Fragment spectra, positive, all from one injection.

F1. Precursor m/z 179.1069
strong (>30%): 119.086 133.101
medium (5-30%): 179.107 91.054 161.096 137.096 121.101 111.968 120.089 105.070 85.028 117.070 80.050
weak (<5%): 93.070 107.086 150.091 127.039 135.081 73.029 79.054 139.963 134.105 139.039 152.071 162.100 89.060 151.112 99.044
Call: Composition C11H15O2+; not identified further. (p = 1.00). It comes off at 159 s.
Assigned peaks: 85.028 = C4H5O2+ (C7H10 lost); 91.054 = C7H7+ (C4H8O2 lost); 93.070 = C7H9+ (C4H6O2 lost); 105.070 = C8H9+ (C3H6O2 lost); 107.086 = C8H11+ (C3H4O2 lost); 117.070 = C9H9+ (C2H6O2 lost); 119.086 = C9H11+ (C2H4O2 lost); 121.101 = C9H13+ (C2H2O2 lost); 133.101 = C10H13+ (CH2O2 lost); 135.081 = C9H11O+ (C2H4O lost); 137.096 = C9H13O+ (C2H2O lost); 161.096 = C11H13O+ (H2O lost); 179.107 = precursor

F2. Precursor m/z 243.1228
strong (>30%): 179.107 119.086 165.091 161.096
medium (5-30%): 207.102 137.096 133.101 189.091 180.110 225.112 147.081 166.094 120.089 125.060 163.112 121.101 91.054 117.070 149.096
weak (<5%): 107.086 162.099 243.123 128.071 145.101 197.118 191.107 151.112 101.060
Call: Composition C12H19O5+; not identified further. (p = 1.00). It comes off at 158 s.
Assigned peaks: 91.054 = C7H7+; 107.086 = C8H11+; 117.070 = C9H9+; 119.086 = C9H11+; 121.101 = C9H13+; 125.060 = C7H9O2+; 133.101 = C10H13+; 137.096 = C9H13O+; 147.081 = C10H11O+ (C2H8O4 lost); 149.096 = C10H13O+ (C2H6O4 lost); 161.096 = C11H13O+ (CH6O4 lost); 163.112 = C11H15O+ (CH4O4 lost); 165.091 = C10H13O2+ (C2H6O3 lost); 179.107 = C11H15O2+ (CH2O2 + H2O lost); 189.091 = C12H13O2+ (3 H2O lost); 207.102 = C12H15O3+ (2 H2O lost); 225.112 = C12H17O4+ (H2O lost); 243.123 = precursor

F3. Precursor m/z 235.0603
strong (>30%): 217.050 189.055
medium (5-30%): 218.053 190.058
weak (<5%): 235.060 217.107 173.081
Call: Ion C12H11O5+, likely [M+H]+ of C12H10O5; structure open. (p = 0.93). It comes off at 160 s.
Structure candidates for C12H10O5 [M+H]+, most likely first: Cc1cc(=O)c2c(CC(=O)O)cc(O)cc2o1 0.12; Anhydrobrazilic Acid, COc1ccc2c(=O)c(CC(=O)O)coc2c1 0.08; 6-acetyl-5,7-dihydroxy-2-methylchromen-4-one, CC(=O)c1c(O)cc2oc(C)cc(=O)c2c1O 0.04; none of these 0.76
Assigned peaks: 189.055 = C11H9O3+ (CH2O2 lost); 217.050 = C12H9O4+ (H2O lost); 235.060 = precursor

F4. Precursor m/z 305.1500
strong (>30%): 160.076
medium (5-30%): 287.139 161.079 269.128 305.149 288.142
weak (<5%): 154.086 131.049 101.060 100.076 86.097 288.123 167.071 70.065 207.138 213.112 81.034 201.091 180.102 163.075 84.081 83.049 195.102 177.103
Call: Ion C16H21N2O4+, likely [M+H]+ of C16H20N2O4; structure open. Class: Indoles and derivatives. (p = 1.00). It comes off at 155 s.
Structure candidates for C16H20N2O4 [M+H]+, most likely first: O=C(O)CCCCC(=O)NCCc1c[nH]c2ccc(O)cc12 (in silico) 0.20; none of these 0.80
Assigned peaks: 160.076 = C10H10NO+; 269.128 = C16H17N2O2+ (2 H2O lost); 287.139 = C16H19N2O3+ (H2O lost); 305.149 = precursor

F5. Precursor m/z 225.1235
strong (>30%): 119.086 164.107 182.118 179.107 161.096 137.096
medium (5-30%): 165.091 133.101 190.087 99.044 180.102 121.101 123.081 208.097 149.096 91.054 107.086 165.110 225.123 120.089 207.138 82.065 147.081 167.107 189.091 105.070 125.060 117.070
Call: Composition C11H17N2O3+; not identified further. (p = 0.94). It comes off at 158 s.
Structure candidates for C11H16N2O3 [M+H]+, most likely first: Butalbital, C=CCC1(CC(C)C)C(=O)NC(=O)NC1=O 0.08; 4-(1-carbamoylpiperidin-2-yl)penta-2,4-dienoic acid, C=C(C=CC(=O)O)C1CCCCN1C(N)=O 0.03; none of these 0.89
Assigned peaks: 82.065 = C5H8N+; 91.054 = C7H7+; 99.044 = C5H7O2+; 105.070 = C8H9+; 107.086 = C8H11+; 117.070 = C9H9+; 119.086 = C9H11+; 121.101 = C9H13+; 123.081 = C8H11O+; 125.060 = C7H9O2+; 133.101 = C10H13+ (CH4N2O3 lost); 137.096 = C9H13O+ (C2H4N2O2 lost); 147.081 = C10H11O+ (CH6N2O2 lost); 149.096 = C10H13O+ (CH4N2O2 lost); 164.107 = C10H14NO+ (CH3NO2 lost); 165.091 = C10H13O2+ (CH4N2O lost); 167.107 = C10H15O2+ (CH2N2O lost); 180.102 = C10H14NO2+ (CH3NO lost); 182.118 = C10H16NO2+ (HNCO lost); 190.087 = C11H12NO2+ (H2O + NH3 lost); 208.097 = C11H14NO3+ (NH3 lost); 225.123 = precursor

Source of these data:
Species: Homo sapiens
MS platform: Q Exactive
Study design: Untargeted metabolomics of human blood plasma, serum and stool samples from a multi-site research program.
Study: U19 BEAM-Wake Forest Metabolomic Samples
